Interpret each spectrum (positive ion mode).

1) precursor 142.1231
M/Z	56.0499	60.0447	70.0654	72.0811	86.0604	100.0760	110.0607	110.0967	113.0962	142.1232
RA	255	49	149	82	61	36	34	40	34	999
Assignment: The ion is C8H16NO+. Elutes at 841 s.

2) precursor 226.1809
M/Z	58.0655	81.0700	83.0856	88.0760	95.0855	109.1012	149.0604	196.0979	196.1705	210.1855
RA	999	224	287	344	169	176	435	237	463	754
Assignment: Assigned ions: 196.1705 C12H22NO+, 58.0655 C3H8N+. The ion is C13H24NO2+. Elutes at 842 s.

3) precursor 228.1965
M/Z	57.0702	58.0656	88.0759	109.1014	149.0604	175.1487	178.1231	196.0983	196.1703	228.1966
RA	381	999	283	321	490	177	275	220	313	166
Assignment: The ion is C13H26NO2+. Elutes at 849 s.

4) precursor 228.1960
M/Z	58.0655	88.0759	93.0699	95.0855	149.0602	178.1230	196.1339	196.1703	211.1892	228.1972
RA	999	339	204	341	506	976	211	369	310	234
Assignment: Peaks explained: 196.1703 C12H22NO+, 95.0855 C7H11+. The ion is C13H26NO2+. Elutes at 846 s.

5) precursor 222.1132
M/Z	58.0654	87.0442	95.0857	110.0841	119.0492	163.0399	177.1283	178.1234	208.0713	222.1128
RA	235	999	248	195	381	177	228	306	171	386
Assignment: Main product ions: 178.1234 C11H16NO+, 119.0492 C8H7O+, 95.0857 C7H11+, 87.0442 C4H7O2+. The ion is C12H16NO3+. Elutes at 840 s.

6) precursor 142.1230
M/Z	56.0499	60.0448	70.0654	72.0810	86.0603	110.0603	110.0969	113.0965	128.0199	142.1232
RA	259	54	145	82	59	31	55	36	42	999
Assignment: Main product ions: 110.0969 C7H12N+, 86.0603 C4H8NO+, 72.0810 C4H10N+, 70.0654 C4H8N+, 60.0448 C2H6NO+, 56.0499 C3H6N+. The ion is C8H16NO+. Elutes at 844 s.

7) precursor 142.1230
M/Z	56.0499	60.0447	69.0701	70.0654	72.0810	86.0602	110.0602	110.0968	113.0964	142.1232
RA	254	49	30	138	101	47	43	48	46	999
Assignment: Assigned ions: 72.0810 C4H10N+, 70.0654 C4H8N+, 60.0447 C2H6NO+, 56.0499 C3H6N+. The ion is C8H16NO+. Elutes at 851 s.

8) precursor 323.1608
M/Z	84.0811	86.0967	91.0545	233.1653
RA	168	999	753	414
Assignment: Fragments: 233.1653 C14H21N2O+, 91.0545 C7H7+, 86.0967 C5H12N+. Ion C16H23N2O5+, likely [M+H]+ of C16H22N2O5; structure open. Elutes at 855 s.

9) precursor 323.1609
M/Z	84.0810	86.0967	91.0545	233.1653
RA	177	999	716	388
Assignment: Peaks explained: 91.0545 C7H7+, 86.0967 C5H12N+. Ion C16H23N2O5+, likely [M+H]+ of C16H22N2O5; structure open. Elutes at 839 s.

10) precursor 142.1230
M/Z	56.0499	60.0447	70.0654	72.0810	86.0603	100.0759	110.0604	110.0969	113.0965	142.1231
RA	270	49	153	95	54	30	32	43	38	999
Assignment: Assigned ions: 72.0810 C4H10N+, 70.0654 C4H8N+, 56.0499 C3H6N+. The ion is C8H16NO+. Elutes at 848 s.

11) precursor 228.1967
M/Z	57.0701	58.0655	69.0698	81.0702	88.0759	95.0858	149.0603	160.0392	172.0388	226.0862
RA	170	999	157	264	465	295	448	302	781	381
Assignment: Main product ions: 95.0858 C7H11+, 88.0759 C4H10NO+, 81.0702 C6H9+, 58.0655 C3H8N+. The ion is C13H26NO2+. Elutes at 853 s.

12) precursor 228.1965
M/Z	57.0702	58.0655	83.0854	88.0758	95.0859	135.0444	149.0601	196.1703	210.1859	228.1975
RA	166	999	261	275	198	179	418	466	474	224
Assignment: Assigned ions: 210.1859 C13H24NO+, 58.0655 C3H8N+. The ion is C13H26NO2+. Elutes at 838 s.

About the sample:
MS platform: Q Exactive
Preparation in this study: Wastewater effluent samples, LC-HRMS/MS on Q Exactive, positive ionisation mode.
Material: wastewater effluent
Method: positive mode LC-MS/MS Q Exactive
Study: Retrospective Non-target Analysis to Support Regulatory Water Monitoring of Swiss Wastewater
